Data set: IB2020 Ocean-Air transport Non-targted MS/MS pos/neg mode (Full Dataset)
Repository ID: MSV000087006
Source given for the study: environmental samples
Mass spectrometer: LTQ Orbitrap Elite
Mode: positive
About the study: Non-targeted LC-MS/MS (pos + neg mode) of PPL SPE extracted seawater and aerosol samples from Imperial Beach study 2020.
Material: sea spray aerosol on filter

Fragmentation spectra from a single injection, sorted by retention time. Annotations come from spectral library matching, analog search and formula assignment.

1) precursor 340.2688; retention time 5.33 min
89.0593 999 C4H9O2+
133.0856 931 C6H13O3+
295.2107 734 C14H31O6+
145.1220 481 C8H17O2+
239.1483 328 C10H23O6+
177.1117 251 C8H17O4+
101.0956 194 C6H13O+
189.1483 141
296.2143 105
151.0959 77 C6H15O4+
251.1851 70 C12H27O5+
107.0696 70 C4H11O3+
134.0888 51
83.0852 49 C6H11+
195.1222 45 C8H19O5+
90.0624 36
117.0905 33
207.1590 30
Identity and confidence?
C16H38NO6+; most likely C16H34O6 as [M+NH4]+. No structure assigned. Likely class: Organooxygen compounds.
Chance of each structure for C16H34O6 [M+NH4]+: CCCCOCCOCCOCCOCCOCCOCC: 8%; 2-[2-[2-[2-(2-hexoxyethoxy)ethoxy]ethoxy]ethoxy]ethanol, CCCCCCOCCOCCOCCOCCOCCO: 8%; other: 84%

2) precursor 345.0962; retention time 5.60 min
345.0956 999 C18H17O7+ precursor
330.0721 129 C17H14O7+•
315.0488 77 C16H11O7+
312.0618 74 C17H12O6+•
329.0639 48 C17H13O7+
327.1580 31
311.0535 24 C17H11O6+
299.1632 13
327.1215 13
285.1107 12
135.0798 11 C9H11O+
261.0362 10
284.0674 10
327.2338 10
99.0434 10 C5H7O2+
191.0697 9 C11H11O3+
271.1324 9
313.0688 9
Identity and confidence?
C18H17O7+; most likely C18H16O7 as [M+H]+. No structure assigned.

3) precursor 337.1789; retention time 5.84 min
337.1808 999 C22H25O3+ precursor
227.1427 414 C16H19O+
291.1741 391 C21H23O+
173.0958 253 C12H13O+
319.1690 197 C22H23O2+
295.1329 179 C19H19O3+
237.1271 133 C17H17O+
213.1271 119 C15H17O+
295.1691 112 C20H23O2+
251.1427 85 C18H19O+
267.1376 74 C18H19O2+
281.1167 73 C18H17O3+
309.1839 66 C21H25O2+
111.0438 63 C6H7O2+
225.1273 59 C16H17O+
249.1274 51 C18H17O+
199.1117 48 C14H15O+
239.1425 47 C17H19O+
Identity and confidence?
The ion is C22H25O3+.

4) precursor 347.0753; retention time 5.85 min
347.0755 999 C17H15O8+ precursor
332.0521 159 C16H12O8+•
314.0417 46 C16H10O7+•
331.0446 46 C16H11O8+
333.0557 22
317.0288 15 C15H9O8+
297.0388 15 C16H9O6+
315.0460 9
Which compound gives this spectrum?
The ion is C17H15O8+.

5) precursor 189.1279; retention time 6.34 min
189.1269 999 C13H17O+ precursor
171.1164 191 C13H15+
161.0957 41 C11H13O+
145.1009 38 C11H13+
159.1166 31 C12H15+
147.1165 30 C11H15+
156.0929 26 C12H12+•
147.0801 26 C10H11O+
143.0853 22 C11H11+
119.0850 18 C9H11+
133.1009 15 C10H13+
161.1320 15 C12H17+
161.0594 14
174.1038 12
171.0805 11
131.0852 8 C10H11+
105.0694 7
133.0646 7
Identity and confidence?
The ion is C13H17O+.

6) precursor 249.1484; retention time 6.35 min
249.1463 999 C15H21O3+ precursor
231.1373 215 C15H19O2+
203.1426 80 C14H19O+
185.1320 54 C14H17+
213.1270 48 C15H17O+
189.1269 44 C13H17O+
231.1035 43
161.0957 35 C11H13O+
135.0801 33
177.1269 32 C12H17O+
151.0749 31 C9H11O2+
165.0654 30
165.0905 29 C10H13O2+
153.0906 28 C9H13O2+
161.1318 27 C12H17+
203.1065 27
189.0905 25
175.1477 25 C13H19+
Annotation?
Level 3: C15H20O3 | [M+H]+ | Terrecyclic Acid or isomer | C=C1C(=O)CC2C3CCC(C(=O)O)C12CC3(C)C. Class: Prenol lipids.

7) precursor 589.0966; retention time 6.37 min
273.0388 999 C14H9O6+
299.0544 693 C16H11O6+
289.0701 307 C15H13O6+
153.0178 302 C7H5O4+
303.0490 293 C15H11O7+
302.0411 249 C15H10O7+•
171.0280 67 C7H7O5+
163.0390 50 C9H7O3+
259.0585 44
301.0327 43 C15H9O7+
166.0249 39
287.0534 38
285.0377 34
203.0323 27
389.1499 22
Annotation?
The ion is C30H21O13+.

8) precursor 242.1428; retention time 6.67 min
242.1424 999 C10H20N5S+ precursor
186.0804 857 C6H12N5S+ (piece *Nc1nc(NCC)nc(SC)n1)
214.0848 27
Identity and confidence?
C10H19N5S, seen as [M+H]+; assigned to Terbutryn, CCNc1nc(NC(C)(C)C)nc(SC)n1. Likely class: Triazines.
Chance of each structure for C10H19N5S [M+H]+: Terbutryn, CCNc1nc(NC(C)(C)C)nc(SC)n1: 94%; other: 6%

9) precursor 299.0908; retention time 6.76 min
299.0898 999 C17H15O5+ precursor
284.0672 116 C16H12O5+•
266.0569 92 C16H10O4+•
281.1145 29
281.1540 25
239.1435 18
239.1076 16
271.1310 16
269.0458 16
257.1168 15
95.0851 15
213.0910 15 C14H13O2+
253.1564 14
253.1209 14
271.1687 13
125.0949 13
281.0804 12 C17H13O4+
137.0948 12
Which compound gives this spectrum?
C17H15O5+; most likely C17H14O5 as [M+H]+. No structure assigned.

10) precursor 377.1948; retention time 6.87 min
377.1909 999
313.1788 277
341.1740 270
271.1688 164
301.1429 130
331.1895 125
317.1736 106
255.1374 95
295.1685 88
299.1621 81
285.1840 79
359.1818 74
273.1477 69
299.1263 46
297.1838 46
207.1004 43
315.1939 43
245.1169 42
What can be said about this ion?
No confident match or formula.

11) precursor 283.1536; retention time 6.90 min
99.0436 999 C5H7O2+
283.1512 212 C15H23O5+ precursor
265.1783 182
95.0852 110 C7H11+
247.1689 108
255.1004 105
71.0488 95 C4H7O+
265.0842 89
121.0640 85 C8H9O+
265.1211 82
165.0907 75 C10H13O2+
245.1735 71
121.1005 70 C9H13+
81.0694 67 C6H9+
109.1005 67 C8H13+
123.0801 66 C8H11O+
107.0852 65 C8H11+
251.0688 64
Identity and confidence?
The ion is C15H23O5+.
Chance of each structure for C15H22O5 [M+H]+: artemisinin, CC1CCC2C(C)C(=O)OC3OC4(C)CCC1C32OO4: 8%; 2,5,8,11,14-Pentadecanepentone, CC(=O)CCC(=O)CCC(=O)CCC(=O)CCC(C)=O: 5%; other: 87%

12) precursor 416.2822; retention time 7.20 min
126.0216 999 C2H8NO3S+
416.2800 208 C22H42NO4S+ precursor
291.2673 160 C20H35O+
123.1162 150 C9H15+
109.1008 126 C8H13+
273.2568 118 C20H33+
95.0851 98 C7H11+
278.1410 81
137.1325 73 C10H17+
97.1007 64 C7H13+
81.0695 62 C6H9+
149.1319 60 C11H17+
208.0638 58
290.1414 57
83.0853 55 C6H11+
69.0697 52
222.0791 49
217.1940 42
What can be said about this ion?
Tentative: FA 20:2 amide of taurine (C22H41NO4S, [M+H]+). Class: N-acyl amide.

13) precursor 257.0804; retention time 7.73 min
257.0790 999 C15H13O4+ precursor
153.0180 108 C7H5O4+
131.0489 100 C9H7O+
239.1427 22
239.1072 19
211.1481 18
171.0283 18
95.0851 17
229.1208 17
215.1056 15
211.1118 12
215.1426 12
215.0667 11
239.1795 11
199.1104 10
229.0852 10 C14H13O3+
173.0589 9 C11H9O2+
151.0381 9 C8H7O3+
Annotation?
C15H13O4+; most likely C15H12O4 as [M+H]+. No structure assigned.

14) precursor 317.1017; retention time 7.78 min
317.1016 999 C17H17O6+ precursor
177.0544 599 C10H9O3+
183.0286 380 C8H7O5+
167.0337 251 C8H7O4+
185.0442 200 C8H9O5+
275.1638 100
299.1638 98
161.0595 81 C10H9O2+
193.0493 61 C10H9O4+
145.0282 41 C9H5O2+
257.1533 32
186.0156 24
123.0437 23
147.1167 23
165.1271 21
178.0578 16
137.0596 16
201.0395 14
Annotation?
C17H17O6+; most likely C17H16O6 as [M+H]+. No structure assigned.

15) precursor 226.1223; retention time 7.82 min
91.0538 999 C7H7+
226.1209 596 C15H16NO+ precursor
181.1008 183 C14H13+
148.0753 147 C9H10NO+
Best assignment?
C15H16NO+; most likely C15H15NO as [M+H]+. No structure assigned.
Chance of each structure for C15H15NO [M+H]+: N,N-dibenzylformamide, O=CN(Cc1ccccc1)Cc1ccccc1: 35%; N-Benzyl-2-phenylacetamide, O=C(Cc1ccccc1)NCc1ccccc1: 12%; other: 53%

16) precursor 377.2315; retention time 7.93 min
377.2317 999 C22H33O5+ precursor
359.2207 247 C22H31O4+
299.1994 234 C20H27O2+
341.2100 185 C22H29O3+
267.1373 117
285.1480 100
281.1895 77 C20H25O+
225.1268 70
241.1580 56 C17H21O+
313.2152 50 C21H29O2+
323.1994 47 C22H27O2+
175.1110 44 C12H15O+
259.1685 39 C17H23O2+
331.1896 39 C20H27O4+
299.1658 36
273.1470 34 C17H21O3+
239.1429 31
97.0644 29 C6H9O+
What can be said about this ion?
The ion is C22H33O5+.

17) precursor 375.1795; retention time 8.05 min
375.1753 999 C21H27O6+ precursor
315.1584 462 C19H23O4+
269.1527 452 C18H21O2+
297.1475 440 C19H21O3+
287.1630 402 C18H23O3+
357.1676 353
331.1894 317 C20H27O4+
329.1740 306 C20H25O4+
271.1689 299 C18H23O2+
317.1376 264 C18H21O5+
339.1569 253
347.0750 247
311.1626 228 C20H23O3+
360.0464 224
165.0907 173 C10H13O2+
332.0527 172
313.1792 154 C20H25O3+
253.1579 126 C18H21O+
Best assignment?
C21H27O6+; most likely C21H26O6 as [M+H]+. No structure assigned.

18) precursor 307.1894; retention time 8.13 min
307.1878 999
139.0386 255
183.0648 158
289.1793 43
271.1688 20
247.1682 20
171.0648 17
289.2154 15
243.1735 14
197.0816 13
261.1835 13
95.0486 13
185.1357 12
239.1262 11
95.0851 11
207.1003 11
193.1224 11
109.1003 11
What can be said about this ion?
Unknown.

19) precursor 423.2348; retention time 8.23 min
423.2361 999 C21H36NaO7+ precursor
251.1249 146 C12H20NaO4+
195.0989 119 C9H16NaO3+
229.1422 43 C12H21O4+
307.1887 37
307.1525 22
293.1367 20
363.2135 19 C19H32NaO5+
109.1010 17 C8H13+
279.1186 14
257.1287 13
211.0948 12
321.1672 12 C16H26NaO5+
237.1112 11 C13H17O4+
223.0949 11
279.1568 11 C14H24NaO4+
213.1128 10
173.1174 10 C9H17O3+
What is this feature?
C21H36NaO7+; most likely C21H36O7 as [M+Na]+. No structure assigned.

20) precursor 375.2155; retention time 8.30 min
375.2142 999 C22H31O5+ precursor
357.2051 145 C22H29O4+
339.1945 75 C22H27O3+
297.1844 68 C20H25O2+
285.1475 40 C18H21O3+
321.1851 32 C22H25O2+
279.1732 26 C20H23O+
257.1530 20 C17H21O2+
239.1434 19 C17H19O+
267.1375 18
315.1920 18
243.1375 17 C16H19O2+
357.2404 15
225.1278 14 C16H17O+
311.1990 12 C21H27O2+
205.0849 12 C12H13O3+
271.1303 11
217.0845 11 C13H13O3+
Best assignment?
The ion is C22H31O5+.

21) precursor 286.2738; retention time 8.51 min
142.1224 999 C8H16NO+
286.2740 393 C17H36NO2+ precursor
174.1486 179 C9H20NO2+
186.1851 35
74.0597 22
Best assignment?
The ion is C17H36NO2+.

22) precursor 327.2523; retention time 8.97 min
327.2536 999 C19H35O4+ precursor
109.1009 762 C8H13+
95.0852 716 C7H11+
235.2057 662 C16H27O+
217.1950 604 C16H25+
81.0696 570 C6H9+
271.2263 560
99.0802 544 C6H11O+
135.1168 479 C10H15+
83.0853 420 C6H11+
97.1009 417 C7H13+
121.1009 416 C9H13+
123.1166 383 C9H15+
113.0959 323
225.2210 308
111.1166 305 C8H15+
133.1011 285 C10H13+
147.1168 281 C11H15+
What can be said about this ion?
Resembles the [M+H]+ spectrum of MG 18:1 (m/z 357.2999); the precursor differs by -C2H6. That gives C19H34O4 ([M+H]+). The formula is firmer than the structure.

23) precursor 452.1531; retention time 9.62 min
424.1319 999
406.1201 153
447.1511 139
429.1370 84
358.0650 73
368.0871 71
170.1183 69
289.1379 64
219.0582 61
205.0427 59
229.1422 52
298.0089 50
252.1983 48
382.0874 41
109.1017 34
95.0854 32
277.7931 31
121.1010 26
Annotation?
Not annotated.

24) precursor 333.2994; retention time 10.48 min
89.0593 999
85.1008 912 C6H13+
71.0852 657 C5H11+
151.0962 418 C6H15O4+
57.0704 271 C4H9+
133.0857 251
59.0496 237 C3H7O+
195.1016 152
315.2305 146
117.0905 144 C6H13O2+
315.2669 130
315.1947 129
107.0698 120 C4H11O3+
83.0853 115 C6H11+
95.0850 112 C7H11+
109.1006 110 C8H13+
275.1614 107
123.1161 86 C9H15+
Which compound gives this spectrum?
C19H41O4+; most likely C19H40O4 as [M+H]+. No structure assigned. Likely class: Organooxygen compounds.
Chance of each structure for C19H40O4 [M+H]+: 2-[2-(2-tridecoxyethoxy)ethoxy]ethanol, CCCCCCCCCCCCCOCCOCCOCCO: 44%; 2-[2-[2-(11-methyldodecoxy)ethoxy]ethoxy]ethanol, CC(C)CCCCCCCCCCOCCOCCOCCO: 3%; other: 53%

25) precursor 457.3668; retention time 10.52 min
411.3618 999 C29H47O+
439.3662 479
191.1794 379 C14H23+
203.1789 374 C15H23+
163.1481 345 C12H19+
109.1011 344 C8H13+
121.1007 309 C9H13+
95.0854 305 C7H11+
290.2203 264
149.1321 249 C11H17+
123.1167 243 C9H15+
135.1168 228 C10H15+
439.3189 223
189.1642 218 C14H21+
219.1751 210
205.1589 208 C14H21O+
175.1481 204 C13H19+
421.2938 203
Annotation?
C30H49O3+; most likely C30H48O3 as [M+H]+. No structure assigned.
Chance of each structure for C30H48O3 [M+H]+: Betulinic Acid, C=C(C)C1CCC2(C(=O)O)CCC3(C)C(CCC4C5(C)CCC(O)C(C)(C)C5CCC43C)C12: 26%; CC1CCC2(C)CCC3(C(=O)O)C(=CCC4C5(C)CCC(O)C(C)(C)C5CCC43C)C2C1C: 12%; Ursolic acid, CC1CCC2(C(=O)O)CCC3(C)C(=CCC4C5(C)CCC(O)C(C)(C)C5CCC43C)C2C1C: 11%; Oleanolic acid, CC1(C)CCC2(C(=O)O)CCC3(C)C(=CCC4C5(C)CCC(O)C(C)(C)C5CCC43C)C2C1: 8%; Beta-Peltoboykinolic Acid, CC1(C)CCC2(C)CCC3(C(=O)O)C(=CCC4C5(C)CCC(O)C(C)(C)C5CCC43C)C2C1: 6%; other: 37%

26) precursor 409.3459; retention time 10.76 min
409.3462 999 C29H45O+ precursor
177.1634 387 C13H21+
391.3354 385 C29H43+
215.1790 327 C16H23+
257.2258 227 C19H29+
255.2102 202 C19H27+
229.1945 116 C17H25+
109.1008 115 C8H13+
241.1948 115 C18H25+
295.2414 113 C22H31+
313.2523 105 C22H33O+
135.1166 96 C10H15+
269.2256 92 C20H29+
95.0850 90 C7H11+
163.1479 75 C12H19+
149.1322 75 C11H17+
227.1790 74 C17H23+
121.1010 64 C9H13+
Annotation?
The ion is C29H45O+.

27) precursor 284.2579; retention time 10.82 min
186.1850 999 C11H24NO+
140.1068 823 C8H14NO+
74.0597 520 C3H8NO+
116.0704 291 C5H10NO2+
284.2610 291 C17H34NO2+ precursor
172.1329 102 C9H18NO2+
56.0498 73 C3H6N+
146.1538 72 C8H20NO+
155.1303 60
83.0488 50 C5H7O+
112.1117 26
98.0596 26
99.0802 23
Which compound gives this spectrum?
C17H34NO2+; most likely C17H33NO2 as [M+H]+. No structure assigned.
Chance of each structure for C17H33NO2 [M+H]+: 2,2,6,6-tetramethyl-1-octoxypiperidin-4-one, CCCCCCCCON1C(C)(C)CC(=O)CC1(C)C: 45%; 2,2,6,6-tetramethyl-1-octan-2-yloxypiperidin-4-one, CCCCCCC(C)ON1C(C)(C)CC(=O)CC1(C)C: 3%; other: 52%

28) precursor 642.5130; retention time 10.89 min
89.0592 999 C4H9O2+
133.0854 925 C6H13O3+
85.1007 201 C6H13+
71.0852 180 C5H11+
177.1127 148 C8H17O4+
87.0442 117 C4H7O2+
107.0703 102 C4H11O3+
73.0652 80 C4H9O+
81.0700 79 C6H9+
117.0912 77 C6H13O2+
115.0751 77 C6H11O2+
97.1014 69 C7H13+
109.1014 64 C8H13+
229.1430 64 C12H21O4+
95.0850 48 C7H11+
107.0856 45 C8H11+
553.1239 42
635.6906 40
Annotation?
C33H72NO10+; most likely C33H68O10 as [M+NH4]+. No structure assigned. Likely class: Organooxygen compounds.
Chance of each structure for C33H68O10 [M+NH4]+: CCCCCCCCCCCCCCCOCCOCCOCCOCCOCCOCCOCCOCCOCCO: 51%; other: 49%

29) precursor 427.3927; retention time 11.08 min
427.3932 999 C30H51O+ precursor
409.3827 719 C30H49+
191.1794 390 C14H23+
109.1009 325 C8H13+
95.0853 314 C7H11+
149.1323 297 C11H17+
163.1480 296 C12H19+
217.1949 252 C16H25+
215.1794 248 C16H23+
203.1792 230 C15H23+
135.1167 224 C10H15+
205.1949 222 C15H25+
179.1428 222 C12H19O+
123.1167 206 C9H15+
189.1636 185 C14H21+
161.1324 179 C12H17+
219.2105 168 C16H27+
121.1011 148 C9H13+
Which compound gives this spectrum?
C30H51O+; most likely C30H50O as [M+H]+. No structure assigned. Likely class: Prenol lipids.
